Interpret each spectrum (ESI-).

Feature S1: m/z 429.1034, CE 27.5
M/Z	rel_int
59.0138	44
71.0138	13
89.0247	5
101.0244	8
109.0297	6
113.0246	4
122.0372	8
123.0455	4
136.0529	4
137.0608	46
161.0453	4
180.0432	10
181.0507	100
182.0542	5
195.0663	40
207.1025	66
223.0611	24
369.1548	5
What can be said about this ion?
Best ion formula, uncertain: C18H21O12-.
Assigned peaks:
- 223.0611 C11H11O5-
- 207.1025 C12H15O3-
- 195.0663 C10H11O4-
- 181.0507 C9H9O4-
- 180.0432 C9H8O4-•
- 161.0453 C6H9O5-
- 137.0608 C8H9O2-
- 123.0455 C7H7O2-
- 113.0246 C5H5O3-
- 109.0297 C6H5O2-
- 101.0244 C4H5O3-
- 89.0247 C3H5O3-
- 71.0138 C3H3O2-
- 59.0138 C2H3O2-

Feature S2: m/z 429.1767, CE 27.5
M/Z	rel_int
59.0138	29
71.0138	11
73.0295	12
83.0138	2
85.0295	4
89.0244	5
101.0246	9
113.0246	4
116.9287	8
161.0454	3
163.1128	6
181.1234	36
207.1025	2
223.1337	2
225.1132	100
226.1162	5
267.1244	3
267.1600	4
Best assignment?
Likely formula C20H30O10 ([M-H]-, ion C20H29O10-).
Assigned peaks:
- 267.1600 C15H23O4- (C5H6O6 lost)
- 225.1132 C12H17O4-
- 181.1234 C11H17O2-
- 163.1128 C11H15O-
- 113.0246 C5H5O3-
- 101.0246 C4H5O3-
- 89.0244 C3H5O3-
- 73.0295 C3H5O2-
- 71.0138 C3H3O2-
- 59.0138 C2H3O2-

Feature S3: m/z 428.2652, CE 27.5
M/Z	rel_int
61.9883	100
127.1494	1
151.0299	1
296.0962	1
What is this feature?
The ion is C22H38NO7-.

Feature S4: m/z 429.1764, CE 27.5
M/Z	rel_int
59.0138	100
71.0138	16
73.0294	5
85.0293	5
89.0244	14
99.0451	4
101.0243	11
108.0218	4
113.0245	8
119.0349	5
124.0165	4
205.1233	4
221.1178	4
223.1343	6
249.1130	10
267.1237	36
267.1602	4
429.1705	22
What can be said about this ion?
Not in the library, but it fragments like 12:4+3O fatty acyl hexoside (O=C(O)CC1CCC(=O)C1CC=CCCOC1OC(CO)C(O)C(O)C1O) offset by +42.0106 = +C2H2O. That gives C20H30O10 ([M-H]-). The link is tentative.
Assigned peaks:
- 249.1130 C14H17O4- (C6H12O6 lost)
- 205.1233 C13H17O2-
- 119.0349 C4H7O4-
- 113.0245 C5H5O3-
- 101.0243 C4H5O3-
- 99.0451 C5H7O2-
- 89.0244 C3H5O3-
- 85.0293 C4H5O2-
- 73.0294 C3H5O2-
- 71.0138 C3H3O2-
- 59.0138 C2H3O2-

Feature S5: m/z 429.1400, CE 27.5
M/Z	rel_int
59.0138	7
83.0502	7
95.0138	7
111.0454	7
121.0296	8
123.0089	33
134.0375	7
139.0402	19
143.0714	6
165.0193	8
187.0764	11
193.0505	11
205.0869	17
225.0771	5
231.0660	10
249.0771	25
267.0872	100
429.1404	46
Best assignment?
Likely formula C19H26O11 ([M-H]-, ion C19H25O11-).
Assigned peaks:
- 429.1404 precursor
- 267.0872 C13H15O6- (C6H10O5 lost)
- 249.0771 C13H13O5- (C6H12O6 lost)
- 231.0660 C13H11O4- (C6H14O7 lost)
- 225.0771 C11H13O5-
- 205.0869 C12H13O3-
- 193.0505 C10H9O4-
- 187.0764 C12H11O2-
- 165.0193 C8H5O4-
- 143.0714 C7H11O3-
- 139.0402 C7H7O3-
- 121.0296 C7H5O2-
- 111.0454 C6H7O2-
- 95.0138 C5H3O2-
- 83.0502 C5H7O-
- 59.0138 C2H3O2-

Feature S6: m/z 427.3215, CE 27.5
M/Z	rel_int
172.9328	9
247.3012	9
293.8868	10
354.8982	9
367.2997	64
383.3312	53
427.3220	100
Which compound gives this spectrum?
The ion is C28H43O3-.
Assigned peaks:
- 427.3220 precursor
- 383.3312 C27H43O- (CO2 lost)
- 367.2997 C26H39O- (C2H4O2 lost)

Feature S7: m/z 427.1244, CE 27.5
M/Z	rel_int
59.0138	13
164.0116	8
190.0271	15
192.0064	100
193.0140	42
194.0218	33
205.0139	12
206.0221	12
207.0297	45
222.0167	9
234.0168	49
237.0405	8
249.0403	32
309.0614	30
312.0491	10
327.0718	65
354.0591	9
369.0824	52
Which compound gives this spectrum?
Best ion formula, uncertain: C19H23O11-.
Assigned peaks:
- 369.0824 C16H17O10- (C3H6O lost)
- 327.0718 C14H15O9- (C5H8O2 lost)
- 312.0491 C13H12O9-•
- 309.0614 C14H13O8- (C5H10O3 lost)
- 249.0403 C12H9O6- (C7H14O5 lost)
- 237.0405 C11H9O6- (C8H14O5 lost)
- 234.0168 C11H6O6-•
- 207.0297 C10H7O5-
- 206.0221 C10H6O5-•
- 194.0218 C9H6O5-•
- 193.0140 C9H5O5-
- 190.0271 C10H6O4-•
- 59.0138 C2H3O2-

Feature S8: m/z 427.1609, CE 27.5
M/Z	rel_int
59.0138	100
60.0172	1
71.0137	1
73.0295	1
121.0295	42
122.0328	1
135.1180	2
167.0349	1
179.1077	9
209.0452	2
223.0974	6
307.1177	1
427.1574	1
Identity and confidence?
The ion is C20H27O10-.
Assigned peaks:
- 427.1574 precursor
- 223.0974 C12H15O4-
- 179.1077 C11H15O2-
- 121.0295 C7H5O2-
- 59.0138 C2H3O2-

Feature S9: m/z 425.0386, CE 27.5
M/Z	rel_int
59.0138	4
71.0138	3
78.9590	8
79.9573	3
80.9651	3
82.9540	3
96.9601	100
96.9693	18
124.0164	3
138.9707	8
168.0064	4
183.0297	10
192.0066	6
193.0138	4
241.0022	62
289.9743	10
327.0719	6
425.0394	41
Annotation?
Likely formula C14H18O13S ([M-H]-, ion C14H17O13S-).
Assigned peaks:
- 425.0394 precursor
- 327.0719 C14H15O9- (H2O4S lost)
- 241.0022 C6H9O8S- (C8H8O5 lost)
- 183.0297 C8H7O5-
- 138.9707 C2H3O5S-
- 96.9601 HO4S-

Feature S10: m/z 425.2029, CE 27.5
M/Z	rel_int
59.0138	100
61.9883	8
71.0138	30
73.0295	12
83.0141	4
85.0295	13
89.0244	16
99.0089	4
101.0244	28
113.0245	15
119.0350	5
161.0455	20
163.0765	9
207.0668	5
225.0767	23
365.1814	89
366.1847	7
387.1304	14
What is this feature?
The ion is C18H33O11-.
Assigned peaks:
- 365.1814 C16H29O9- (C2H4O2 lost)
- 225.0767 C11H13O5-
- 207.0668 C11H11O4-
- 163.0765 C10H11O2-
- 161.0455 C6H9O5-
- 119.0350 C4H7O4-
- 113.0245 C5H5O3-
- 101.0244 C4H5O3-
- 89.0244 C3H5O3-
- 85.0295 C4H5O2-
- 83.0141 C4H3O2-
- 73.0295 C3H5O2-
- 71.0138 C3H3O2-
- 59.0138 C2H3O2-

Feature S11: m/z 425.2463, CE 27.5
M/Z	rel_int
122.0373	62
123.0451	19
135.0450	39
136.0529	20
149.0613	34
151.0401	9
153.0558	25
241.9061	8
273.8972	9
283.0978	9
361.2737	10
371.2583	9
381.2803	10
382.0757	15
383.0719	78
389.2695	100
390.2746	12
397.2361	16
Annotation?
The ion is C24H38ClO4-.
Candidates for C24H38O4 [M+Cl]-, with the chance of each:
- 7alpha-hydroxy-3-oxo-5beta-cholan-24-oate, CC(CCC(=O)O)C1CCC2C3C(O)CC4CC(=O)CCC4(C)C3CCC12C, p=0.21
- Apocholic acid, CC(CCC(=O)O)C1CCC2=C3CCC4CC(O)CCC4(C)C3CC(O)C21C, p=0.07
- 3a,7k-chenodeoxy-cholic-acid, CC(CCC(=O)O)C1CCC2C3C(=O)CC4CC(O)CCC4(C)C3CCC12C, p=0.05
- something else, p=0.67
Assigned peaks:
- 389.2695 C24H37O4- (HCl lost)
- 371.2583 C24H35O3- (H3ClO lost)
- 153.0558 C8H9O3-
- 151.0401 C8H7O3-
- 149.0613 C9H9O2-
- 136.0529 C8H8O2-•
- 135.0450 C8H7O2-
- 123.0451 C7H7O2-
- 122.0373 C7H6O2-•

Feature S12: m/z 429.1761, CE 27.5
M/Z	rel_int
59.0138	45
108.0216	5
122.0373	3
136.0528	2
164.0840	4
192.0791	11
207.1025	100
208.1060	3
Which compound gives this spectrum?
The ion is C20H29O10-.
Assigned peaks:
- 207.1025 C12H15O3-
- 192.0791 C11H12O3-•
- 59.0138 C2H3O2-

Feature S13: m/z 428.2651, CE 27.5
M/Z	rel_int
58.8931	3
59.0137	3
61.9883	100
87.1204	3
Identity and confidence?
The ion is C22H38NO7-.

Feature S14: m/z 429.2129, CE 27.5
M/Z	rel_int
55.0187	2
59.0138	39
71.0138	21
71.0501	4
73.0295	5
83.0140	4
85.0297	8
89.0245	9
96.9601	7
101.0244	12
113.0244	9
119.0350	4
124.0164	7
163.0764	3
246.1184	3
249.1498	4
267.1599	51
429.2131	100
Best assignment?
Likely formula C21H34O9 ([M-H]-, ion C21H33O9-).
Assigned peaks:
- 429.2131 precursor
- 267.1599 C15H23O4- (C6H10O5 lost)
- 249.1498 C15H21O3- (C6H12O6 lost)
- 163.0764 C10H11O2-
- 124.0164 C6H4O3-•
- 119.0350 C4H7O4-
- 113.0244 C5H5O3-
- 101.0244 C4H5O3-
- 89.0245 C3H5O3-
- 85.0297 C4H5O2-
- 83.0140 C4H3O2-
- 73.0295 C3H5O2-
- 71.0501 C4H7O-
- 71.0138 C3H3O2-
- 59.0138 C2H3O2-
- 55.0187 C3H3O-

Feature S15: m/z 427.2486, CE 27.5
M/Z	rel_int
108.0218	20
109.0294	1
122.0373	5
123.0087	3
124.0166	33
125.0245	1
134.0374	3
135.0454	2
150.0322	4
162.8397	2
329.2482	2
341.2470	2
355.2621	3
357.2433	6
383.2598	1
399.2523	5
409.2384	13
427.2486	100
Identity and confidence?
Likely formula C26H36O5 ([M-H]-, ion C26H35O5-).
Candidates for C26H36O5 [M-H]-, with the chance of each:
- 1'-Hydroxyrobustol, Oc1cc2cc(c1)Oc1c(O)cc(cc1O)C(O)CCCCCCCCCCCCC2, p=0.15
- something else, p=0.85
Assigned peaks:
- 427.2486 precursor
- 409.2384 C26H33O4- (H2O lost)
- 383.2598 C25H35O3- (CO2 lost)
- 357.2433 C23H33O3- (C3H2O2 lost)
- 329.2482 C22H33O2- (C4H2O3 lost)
- 150.0322 C8H6O3-•
- 135.0454 C8H7O2-
- 125.0245 C6H5O3-
- 124.0166 C6H4O3-•
- 122.0373 C7H6O2-•
- 108.0218 C6H4O2-•

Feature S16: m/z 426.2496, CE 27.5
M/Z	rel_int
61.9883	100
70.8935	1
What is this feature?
The ion is C22H36NO7-.

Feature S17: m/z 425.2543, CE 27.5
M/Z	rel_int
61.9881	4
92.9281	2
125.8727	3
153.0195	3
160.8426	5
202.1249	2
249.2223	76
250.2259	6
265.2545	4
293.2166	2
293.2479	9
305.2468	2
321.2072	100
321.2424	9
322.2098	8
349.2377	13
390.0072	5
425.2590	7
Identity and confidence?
The ion is C23H37O7-.
Assigned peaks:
- 425.2590 precursor
- 349.2377 C21H33O4- (C2H4O3 lost)
- 321.2072 C19H29O4- (C4H8O3 lost)
- 293.2479 C19H33O2- (C4H4O5 lost)
- 249.2223 C17H29O- (C6H8O6 lost)

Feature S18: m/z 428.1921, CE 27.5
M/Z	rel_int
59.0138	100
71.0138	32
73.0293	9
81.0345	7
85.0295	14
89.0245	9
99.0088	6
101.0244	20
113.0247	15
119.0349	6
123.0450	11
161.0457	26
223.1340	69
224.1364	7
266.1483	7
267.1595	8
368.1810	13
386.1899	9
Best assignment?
The ion is C20H30NO9-.
Assigned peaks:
- 267.1595 C15H23O4- (C5H7NO5 lost)
- 223.1340 C13H19O3-
- 161.0457 C6H9O5-
- 123.0450 C7H7O2-
- 119.0349 C4H7O4-
- 113.0247 C5H5O3-
- 101.0244 C4H5O3-
- 99.0088 C4H3O3-
- 89.0245 C3H5O3-
- 85.0295 C4H5O2-
- 81.0345 C5H5O-
- 73.0293 C3H5O2-
- 71.0138 C3H3O2-
- 59.0138 C2H3O2-

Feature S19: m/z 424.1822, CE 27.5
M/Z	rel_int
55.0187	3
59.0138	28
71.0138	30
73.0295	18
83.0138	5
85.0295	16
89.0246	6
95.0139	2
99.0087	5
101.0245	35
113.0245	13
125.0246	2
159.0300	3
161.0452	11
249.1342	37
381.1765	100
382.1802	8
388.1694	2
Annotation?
Best ion formula, uncertain: C17H30NO11-.
Assigned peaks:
- 381.1765 C16H29O10- (HNCO lost)
- 249.1342 C11H21O6- (C6H9NO5 lost)
- 161.0452 C6H9O5-
- 113.0245 C5H5O3-
- 101.0245 C4H5O3-
- 99.0087 C4H3O3-
- 89.0246 C3H5O3-
- 85.0295 C4H5O2-
- 83.0138 C4H3O2-
- 73.0295 C3H5O2-
- 71.0138 C3H3O2-
- 59.0138 C2H3O2-

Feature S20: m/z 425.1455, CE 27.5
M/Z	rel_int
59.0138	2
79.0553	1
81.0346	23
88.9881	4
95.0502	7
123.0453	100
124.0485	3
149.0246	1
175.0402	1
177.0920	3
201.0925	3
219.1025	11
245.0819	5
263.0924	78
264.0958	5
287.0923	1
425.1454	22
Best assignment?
Likely formula C20H26O10 ([M-H]-, ion C20H25O10-).
Assigned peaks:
- 425.1454 precursor
- 263.0924 C14H15O5- (C6H10O5 lost)
- 245.0819 C14H13O4- (C6H12O6 lost)
- 219.1025 C13H15O3-
- 123.0453 C7H7O2-
- 95.0502 C6H7O-
- 81.0346 C5H5O-

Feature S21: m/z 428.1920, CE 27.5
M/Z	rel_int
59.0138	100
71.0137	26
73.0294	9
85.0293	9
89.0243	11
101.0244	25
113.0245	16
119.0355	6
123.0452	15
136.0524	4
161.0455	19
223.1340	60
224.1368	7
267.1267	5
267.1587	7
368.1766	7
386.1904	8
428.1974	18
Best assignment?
The ion is C20H30NO9-.
Assigned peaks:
- 428.1974 precursor
- 223.1340 C13H19O3-
- 161.0455 C6H9O5-
- 123.0452 C7H7O2-
- 119.0355 C4H7O4-
- 113.0245 C5H5O3-
- 101.0244 C4H5O3-
- 89.0243 C3H5O3-
- 85.0293 C4H5O2-
- 73.0294 C3H5O2-
- 71.0137 C3H3O2-
- 59.0138 C2H3O2-

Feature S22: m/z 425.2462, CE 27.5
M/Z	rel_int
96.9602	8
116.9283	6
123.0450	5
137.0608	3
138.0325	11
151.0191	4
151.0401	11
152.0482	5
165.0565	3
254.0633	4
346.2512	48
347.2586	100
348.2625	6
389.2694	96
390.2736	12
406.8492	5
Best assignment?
Likely formula C24H38O4 ([M+Cl]-, ion C24H38ClO4-).
Assigned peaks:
- 389.2694 C24H37O4- (HCl lost)
- 347.2586 C22H35O3- (C2H3ClO lost)
- 346.2512 C22H34O3-•
- 151.0401 C8H7O3-
- 138.0325 C7H6O3-•
- 123.0450 C7H7O2-

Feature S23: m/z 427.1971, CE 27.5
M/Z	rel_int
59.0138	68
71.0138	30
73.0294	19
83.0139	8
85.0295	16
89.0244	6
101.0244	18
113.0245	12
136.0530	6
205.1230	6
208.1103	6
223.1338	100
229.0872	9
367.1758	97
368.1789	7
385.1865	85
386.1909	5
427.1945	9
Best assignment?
The ion is C21H31O9-.
Assigned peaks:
- 427.1945 precursor
- 385.1865 C19H29O8- (C2H2O lost)
- 367.1758 C19H27O7- (C2H4O2 lost)
- 229.0872 C14H13O3- (C7H18O6 lost)
- 223.1338 C13H19O3-
- 205.1230 C13H17O2-
- 113.0245 C5H5O3-
- 101.0244 C4H5O3-
- 89.0244 C3H5O3-
- 85.0295 C4H5O2-
- 83.0139 C4H3O2-
- 73.0294 C3H5O2-
- 71.0138 C3H3O2-
- 59.0138 C2H3O2-

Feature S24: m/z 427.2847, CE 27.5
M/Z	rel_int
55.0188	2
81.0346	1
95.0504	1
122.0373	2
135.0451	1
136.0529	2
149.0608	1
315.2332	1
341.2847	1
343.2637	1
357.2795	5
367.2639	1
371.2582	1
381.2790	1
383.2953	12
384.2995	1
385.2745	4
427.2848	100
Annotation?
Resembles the [M-H]- spectrum of 5-[(Z)-14-(3,5-dihydroxyphenyl)tetradec-8-enyl]benzene-1,3-diol (Oc1cc(O)cc(CCCCCC=CCCCCCCCc2cc(O)cc(O)c2)c1, m/z 411.2541); the precursor differs by +CH4. Likely C27H40O4, observed as [M-H]-. The formula is firmer than the structure.
Assigned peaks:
- 427.2848 precursor
- 385.2745 C25H37O3- (C2H2O lost)
- 383.2953 C26H39O2- (CO2 lost)
- 381.2790 C26H37O2- (CH2O2 lost)
- 367.2639 C25H35O2- (C2H4O2 lost)
- 357.2795 C24H37O2- (C3H2O2 lost)
- 343.2637 C23H35O2- (C4H4O2 lost)
- 341.2847 C24H37O- (C3H2O3 lost)
- 315.2332 C21H31O2- (C6H8O2 lost)
- 149.0608 C9H9O2-
- 136.0529 C8H8O2-•
- 135.0451 C8H7O2-
- 122.0373 C7H6O2-•
- 81.0346 C5H5O-

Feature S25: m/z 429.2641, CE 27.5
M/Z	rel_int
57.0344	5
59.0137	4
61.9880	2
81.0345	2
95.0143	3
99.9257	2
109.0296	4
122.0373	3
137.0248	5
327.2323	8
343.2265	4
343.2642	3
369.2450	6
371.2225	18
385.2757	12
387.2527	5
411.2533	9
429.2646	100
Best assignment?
The ion is C26H37O5-.
Assigned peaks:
- 429.2646 precursor
- 411.2533 C26H35O4- (H2O lost)
- 385.2757 C25H37O3- (CO2 lost)
- 371.2225 C23H31O4- (C3H6O lost)
- 369.2450 C24H33O3- (C2H4O2 lost)
- 343.2642 C23H35O2- (C3H2O3 lost)
- 327.2323 C22H31O2- (C4H6O3 lost)
- 137.0248 C7H5O3-
- 122.0373 C7H6O2-•
- 109.0296 C6H5O2-
- 95.0143 C5H3O2-
- 81.0345 C5H5O-
- 59.0137 C2H3O2-
- 57.0344 C3H5O-

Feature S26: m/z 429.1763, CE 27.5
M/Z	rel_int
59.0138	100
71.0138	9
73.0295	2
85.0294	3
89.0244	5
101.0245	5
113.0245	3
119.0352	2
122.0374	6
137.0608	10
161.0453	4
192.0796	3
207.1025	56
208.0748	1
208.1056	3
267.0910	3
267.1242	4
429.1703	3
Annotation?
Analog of 12:4+3O fatty acyl hexoside (O=C(O)CC1CCC(=O)C1CC=CCCOC1OC(CO)C(O)C(O)C1O); mass difference +42.0106, +C2H2O. Ion C20H29O10-, neutral C20H30O10. Reads as an acetyl group added. Treat the relationship as a lead only.
Assigned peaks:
- 207.1025 C12H15O3-
- 161.0453 C6H9O5-
- 119.0352 C4H7O4-
- 113.0245 C5H5O3-
- 101.0245 C4H5O3-
- 89.0244 C3H5O3-
- 85.0294 C4H5O2-
- 73.0295 C3H5O2-
- 71.0138 C3H3O2-
- 59.0138 C2H3O2-

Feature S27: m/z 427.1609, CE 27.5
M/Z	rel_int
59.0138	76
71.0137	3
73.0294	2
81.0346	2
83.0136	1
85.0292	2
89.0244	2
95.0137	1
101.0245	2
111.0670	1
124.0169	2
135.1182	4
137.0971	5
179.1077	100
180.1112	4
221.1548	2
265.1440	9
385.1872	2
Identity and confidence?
Likely formula C20H28O10 ([M-H]-, ion C20H27O10-).
Assigned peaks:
- 265.1440 C15H21O4- (C5H6O6 lost)
- 179.1077 C11H15O2-
- 137.0971 C9H13O-
- 59.0138 C2H3O2-

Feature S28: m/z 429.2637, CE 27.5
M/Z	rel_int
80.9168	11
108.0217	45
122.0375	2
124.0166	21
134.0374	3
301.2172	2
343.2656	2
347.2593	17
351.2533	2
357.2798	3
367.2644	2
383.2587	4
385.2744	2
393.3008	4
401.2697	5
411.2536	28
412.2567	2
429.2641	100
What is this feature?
Best ion formula, uncertain: C26H37O5-.
Assigned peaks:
- 429.2641 precursor
- 411.2536 C26H35O4- (H2O lost)
- 401.2697 C25H37O4- (CO lost)
- 385.2744 C25H37O3- (CO2 lost)
- 383.2587 C25H35O3- (CH2O2 lost)
- 367.2644 C25H35O2- (CH2O3 lost)
- 357.2798 C24H37O2- (C2O3 lost)
- 347.2593 C22H35O3- (C4H2O2 lost)
- 343.2656 C23H35O2- (C3H2O3 lost)
- 301.2172 C20H29O2- (C6H8O3 lost)
- 124.0166 C6H4O3-•
- 108.0217 C6H4O2-•

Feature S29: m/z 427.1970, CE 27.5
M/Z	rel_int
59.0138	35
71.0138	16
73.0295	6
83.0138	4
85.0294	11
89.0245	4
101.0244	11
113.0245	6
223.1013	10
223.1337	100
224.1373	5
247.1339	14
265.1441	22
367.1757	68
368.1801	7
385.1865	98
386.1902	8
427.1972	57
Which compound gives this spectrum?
The ion is C21H31O9-.
Assigned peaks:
- 427.1972 precursor
- 385.1865 C19H29O8- (C2H2O lost)
- 367.1757 C19H27O7- (C2H4O2 lost)
- 265.1441 C15H21O4- (C6H10O5 lost)
- 247.1339 C15H19O3- (C6H12O6 lost)
- 223.1337 C13H19O3-
- 113.0245 C5H5O3-
- 101.0244 C4H5O3-
- 85.0294 C4H5O2-
- 83.0138 C4H3O2-
- 73.0295 C3H5O2-
- 71.0138 C3H3O2-
- 59.0138 C2H3O2-

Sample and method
Organism listed for the study: Ardisia japonica
Instrument: Q Exactive
Dataset: Reference metabolome of Ardisia japonica, several tissues, redundant spectra removed
